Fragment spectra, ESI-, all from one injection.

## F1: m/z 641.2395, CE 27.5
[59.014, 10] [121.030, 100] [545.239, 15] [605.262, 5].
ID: C31H42ClO12-; most likely C31H42O12 as [M+Cl]-. No structure assigned. Class: Prenol lipids. Estimated probability 0.93.
Annotated peaks: 605.262 = C31H41O12- loss of HCl; 545.239 = C29H37O10- loss of C2H5ClO2; 121.030 = C7H5O2-; 59.014 = C2H3O2-

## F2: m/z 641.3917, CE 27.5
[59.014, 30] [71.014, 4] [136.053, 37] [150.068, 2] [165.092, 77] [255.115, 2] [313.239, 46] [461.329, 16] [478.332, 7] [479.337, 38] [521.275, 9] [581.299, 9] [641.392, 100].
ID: C34H57O11-; most likely C34H58O11 as [M-H]-. No structure assigned. Estimated probability 0.97.
Annotated peaks: 641.392 = C34H57O11- precursor; 479.337 = C28H47O6- loss of C6H10O5; 461.329 = C28H45O5- loss of C6H12O6; 313.239 = C18H33O4-; 165.092 = C10H13O2-; 136.053 = C8H8O2-•; 71.014 = C3H3O2-; 59.014 = C2H3O2-

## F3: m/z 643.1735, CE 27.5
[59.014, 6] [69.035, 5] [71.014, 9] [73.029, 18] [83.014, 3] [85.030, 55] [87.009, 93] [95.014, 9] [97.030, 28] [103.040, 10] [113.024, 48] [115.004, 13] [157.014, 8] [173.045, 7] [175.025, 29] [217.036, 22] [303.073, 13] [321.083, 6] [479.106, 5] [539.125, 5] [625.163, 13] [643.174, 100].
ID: Ion formula C24H35O20-; adduct and structure open. Class: Organooxygen compounds. Estimated probability 0.98.
Annotated peaks: 643.174 = C24H35O20- precursor; 625.163 = C24H33O19- loss of H2O; 539.125 = C20H27O17- loss of C4H8O3; 479.106 = C18H23O15- loss of C6H12O5; 321.083 = C12H17O10-; 303.073 = C12H15O9-; 217.036 = C8H9O7-; 175.025 = C6H7O6-; 173.045 = C7H9O5-; 157.014 = C6H5O5-; 115.004 = C4H3O4-; 113.024 = C5H5O3-; 103.040 = C4H7O3-; 97.030 = C5H5O2-; 95.014 = C5H3O2-; 87.009 = C3H3O3-; 85.030 = C4H5O2-; 73.029 = C3H5O2-; 71.014 = C3H3O2-; 69.035 = C4H5O-; 59.014 = C2H3O2-

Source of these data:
Study organism: Taxus wallichiana var. chinensis
Instrument: Q Exactive
Data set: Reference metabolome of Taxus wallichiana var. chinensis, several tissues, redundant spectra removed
